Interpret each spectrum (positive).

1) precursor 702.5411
x 149.132, int 4, ion C11H17+
x 184.073, int 100
x 185.076, int 5
x 265.249, int 5
x 266.281, int 6
x 279.266, int 17
x 337.274, int 52, ion C21H37O3+
x 338.276, int 15
x 339.288, int 97, ion C21H39O3+
x 340.291, int 26
x 364.259, int 31, ion C18H39NO4P+
x 365.262, int 6
x 559.505, int 4, ion C37H67O3+
x 561.520, int 11
x 563.540, int 7, ion C37H71O3+
ID: The ion is C39H77NO7P+. Likely class: Glycerophospholipids. Retention 9.0 min.

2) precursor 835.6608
x 146.982, int 6, ion C2H5NaO4P+
x 184.072, int 100
x 185.077, int 11
x 361.276, int 7
x 649.515, int 5
x 651.523, int 5, ion C38H72N2O4P+
x 652.597, int 5, ion C42H79NNaO2+
x 653.542, int 5
x 776.583, int 6
x 777.578, int 4
x 835.668, int 11, ion precursor
ID: The ion is C47H93N2NaO6P+. Likely class: Sphingolipids. Retention 9.5 min.

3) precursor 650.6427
x 250.251, int 5
x 251.134, int 4
x 252.269, int 12, ion C17H34N+
x 253.272, int 9
x 262.250, int 12
x 264.268, int 100, ion C18H34N+
x 265.175, int 4
x 265.270, int 27
x 282.278, int 28, ion C18H36NO+
x 283.276, int 5
x 284.298, int 8
x 614.624, int 5, ion C42H80NO+ (loss of 2 H2O)
x 632.631, int 7, ion C42H82NO2+ (loss of H2O)
x 633.627, int 6
ID: Level 3: Cer 18:1;O2/24:0 | C42H83NO3 | [M+H]+. Double-bond positions are not determined. Retention 11.3 min.

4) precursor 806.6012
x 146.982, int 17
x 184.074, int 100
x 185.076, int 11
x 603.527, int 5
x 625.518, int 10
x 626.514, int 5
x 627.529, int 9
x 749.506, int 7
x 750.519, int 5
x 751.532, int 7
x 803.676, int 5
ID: No confident match or formula. Retention 11.6 min.

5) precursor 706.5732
x 184.074, int 100
x 280.272, int 5
x 339.288, int 13, ion C21H39O3+
x 340.294, int 20
x 563.539, int 4, ion C37H71O3+
x 706.572, int 5, ion precursor
ID: Level 3: PC O-31:0 | C39H80NO7P | [M+H]+. Retention 11.3 min.

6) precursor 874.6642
x 184.073, int 100
x 185.074, int 5
x 817.607, int 4, ion C49H86O7P+ (loss of C3H7N)
x 872.646, int 4
x 874.668, int 12, ion precursor
ID: [M+H]+ of PC O-44:7, C52H92NO7P (rule-based lipid annotation). Retention 10.2 min.

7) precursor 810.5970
x 146.982, int 14, ion C2H5NaO4P+
x 184.073, int 100
x 625.516, int 5
x 627.529, int 8, ion C39H72NaO4+
x 628.534, int 4
x 749.508, int 7
x 751.522, int 10, ion C41H77NaO8P+ (loss of C3H9N)
x 752.525, int 4
x 808.578, int 11
x 810.594, int 16, ion precursor
ID: The ion is C44H86NNaO8P+. Likely class: Glycerophospholipids. Retention 11.0 min.

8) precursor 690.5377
x 111.119, int 5
x 111.144, int 5
x 167.143, int 4, ion C11H19O+
x 184.073, int 100
x 185.077, int 15
x 340.292, int 8
x 444.355, int 5
x 450.289, int 4
x 505.398, int 4
x 513.200, int 5
x 549.482, int 10
x 552.506, int 5
ID: [M+H]+ of PC O-30:1, C38H76NO7P (rule-based lipid annotation). Retention 9.3 min.

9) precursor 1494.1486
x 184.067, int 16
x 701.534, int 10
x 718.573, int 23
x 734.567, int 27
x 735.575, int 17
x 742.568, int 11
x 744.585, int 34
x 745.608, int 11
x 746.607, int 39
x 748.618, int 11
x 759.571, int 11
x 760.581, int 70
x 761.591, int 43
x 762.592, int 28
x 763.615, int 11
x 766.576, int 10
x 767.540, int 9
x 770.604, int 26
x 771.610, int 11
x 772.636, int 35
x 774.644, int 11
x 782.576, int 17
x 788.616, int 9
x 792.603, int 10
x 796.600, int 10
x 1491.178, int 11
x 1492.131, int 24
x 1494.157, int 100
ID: Unknown. Retention 8.9 min.

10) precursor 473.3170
x 249.067, int 49, ion C13H14O3P+
x 305.129, int 94, ion C17H22O3P+
x 306.132, int 15
x 361.191, int 100, ion C21H30O3P+
x 362.193, int 20
x 417.254, int 14, ion C25H38O3P+ (loss of C4H8)
ID: Likely formula C29H45O3P ([M+H]+, ion C29H46O3P+). Likely class: Benzene and substituted derivatives. Retention 9.8 min.
Ranked candidates for C29H45O3P [M+H]+: CC(C)(C)c1ccc(OP(C)(=O)Oc2ccc(C(C)(C)C)cc2C(C)(C)C)c(C(C)(C)C)c1: 25%; bis(2,4-ditert-butylphenyl) methyl phosphite, COP(Oc1ccc(C(C)(C)C)cc1C(C)(C)C)Oc1ccc(C(C)(C)C)cc1C(C)(C)C: 14%; Cc1cc(C(C)(C)C)c(OP(O)Oc2ccc(C(C)(C)C)cc2C(C)(C)C)c(C(C)(C)C)c1: 11%; something else: 50%

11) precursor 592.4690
x 104.107, int 100, ion C5H14NO+
x 125.001, int 9
x 184.073, int 73
x 589.440, int 5
x 590.468, int 5
x 592.469, int 71, ion precursor
ID: Likely formula C32H66NO6P ([M+H]+, ion C32H67NO6P+). Likely class: Glycerophospholipids. Retention 9.9 min.

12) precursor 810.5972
x 146.981, int 14, ion C2H5NaO4P+
x 184.073, int 100
x 185.075, int 8
x 625.515, int 6
x 627.537, int 6
x 749.510, int 5
x 751.522, int 10, ion C41H77NaO8P+ (loss of C3H9N)
x 752.535, int 4
x 808.583, int 8
x 810.596, int 21, ion precursor
ID: The ion is C44H86NNaO8P+. Retention 11.5 min.

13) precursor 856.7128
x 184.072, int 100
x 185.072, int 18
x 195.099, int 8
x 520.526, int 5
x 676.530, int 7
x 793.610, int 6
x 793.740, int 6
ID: ether phosphatidylcholine; PC O-42:2; C50H98NO7P; [M+H]+. Retention 11.9 min.

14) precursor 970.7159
x 86.093, int 6
x 184.073, int 11
x 262.245, int 10
x 264.268, int 62, ion C18H34N+
x 265.269, int 26
x 282.273, int 14
x 283.286, int 6
x 362.279, int 8
x 602.241, int 6
x 610.589, int 28
x 611.596, int 10, ion C39H79O4+
x 612.606, int 17, ion C42H78NO+
x 615.938, int 6
x 628.599, int 100, ion C42H78NO2+
x 629.606, int 52, ion C39H81O5+
x 630.615, int 90, ion C42H80NO2+
x 631.621, int 27
x 632.622, int 21
x 794.592, int 6
x 796.878, int 6
x 952.705, int 13, ion C54H98NO12+ (loss of H2O)
x 953.718, int 13, ion C54H99NO12+•
x 954.731, int 23
x 956.748, int 11
x 957.724, int 7
x 966.674, int 6
x 967.681, int 9
x 968.668, int 6
ID: Likely formula C54H99NO13 ([M+H]+, ion C54H100NO13+). Likely class: Sphingolipids. Retention 10.5 min.

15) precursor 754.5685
x 146.981, int 5
x 184.073, int 100
x 203.179, int 7, ion C15H23+
x 307.300, int 6
x 337.272, int 9, ion C21H37O3+
x 339.289, int 8, ion C21H39O3+
x 361.273, int 48, ion C23H37O3+
x 362.277, int 13
x 363.287, int 13, ion C23H39O3+
x 389.303, int 16, ion C25H41O3+
x 392.290, int 12, ion C20H43NO4P+
x 611.533, int 7
x 612.541, int 4
x 613.553, int 8, ion C41H73O3+
ID: The ion is C43H81NO7P+. Likely class: Glycerophospholipids. Retention 9.7 min.

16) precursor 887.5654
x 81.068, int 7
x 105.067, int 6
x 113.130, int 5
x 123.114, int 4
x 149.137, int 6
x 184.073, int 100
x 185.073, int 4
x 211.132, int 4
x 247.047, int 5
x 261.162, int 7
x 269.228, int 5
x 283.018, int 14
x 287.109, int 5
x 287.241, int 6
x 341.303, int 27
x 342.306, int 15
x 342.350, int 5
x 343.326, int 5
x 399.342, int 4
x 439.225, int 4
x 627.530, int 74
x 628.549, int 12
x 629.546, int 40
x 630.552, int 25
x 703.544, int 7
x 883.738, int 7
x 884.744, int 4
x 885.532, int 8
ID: No annotation. Retention 9.2 min.

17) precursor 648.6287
x 252.265, int 13
x 264.267, int 100, ion C18H34N+
x 265.272, int 26
x 282.276, int 9
x 283.287, int 5
ID: Level 3: Cer 18:1;O2/24:1 | C42H81NO3 | [M+H]+. Retention 10.0 min.

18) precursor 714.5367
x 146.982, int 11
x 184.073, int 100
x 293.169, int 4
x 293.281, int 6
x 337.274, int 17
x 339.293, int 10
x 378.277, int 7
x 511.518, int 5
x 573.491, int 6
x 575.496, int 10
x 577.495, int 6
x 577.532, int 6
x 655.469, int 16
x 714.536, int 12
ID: No confident match or formula. Retention 10.8 min.

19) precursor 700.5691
x 184.072, int 12
x 252.271, int 9
x 264.268, int 100, ion C18H34N+
x 265.272, int 21
x 266.280, int 5
x 279.267, int 5, ion C19H35O+
x 282.276, int 14
x 337.273, int 10, ion C21H37O3+
x 339.287, int 41
x 340.290, int 4
x 364.258, int 9
x 502.503, int 5
x 503.504, int 5
x 520.505, int 9
x 682.560, int 9, ion C40H76NO7+ (loss of H2O)
x 683.568, int 4
ID: Head-group and chain ions give hexosylceramide: HexCer 18:1;O2/16:0, C40H77NO8, [M+H]+. Double-bond positions are not determined. Retention 11.3 min.

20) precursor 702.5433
x 184.073, int 100
x 185.075, int 4
x 279.268, int 6, ion C19H35O+
x 337.273, int 22, ion C21H37O3+
x 338.274, int 5
x 339.288, int 34, ion C21H39O3+
x 340.292, int 6
x 364.261, int 9
x 561.523, int 5, ion C37H69O3+
ID: The ion is C39H77NO7P+. Retention 8.5 min.

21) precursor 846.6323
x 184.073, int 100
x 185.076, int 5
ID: Level 3: PC O-42:7 | C50H88NO7P | [M+H]+. Retention 9.6 min.

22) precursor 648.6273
x 252.269, int 10, ion C17H34N+
x 264.268, int 100, ion C18H34N+
x 265.272, int 10
x 282.279, int 10, ion C18H36NO+
x 284.292, int 4
x 630.612, int 11
ID: ceramide; Cer 18:1;O2/24:1; C42H81NO3; [M+H]+. Retention 10.5 min.

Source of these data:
Source: Homo sapiens
MS platform: maXis
Preparation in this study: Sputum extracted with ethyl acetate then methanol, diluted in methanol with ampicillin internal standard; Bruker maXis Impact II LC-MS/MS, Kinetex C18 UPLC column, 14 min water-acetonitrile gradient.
Sample metadata: material: sputum; method: Bruker maXis Impact II, C18 reversed-phase LC-MS/MS; extract: ethyl acetate and methanol; clinical group: cystic fibrosis
Project: Longitudinal CF Sputum Samples
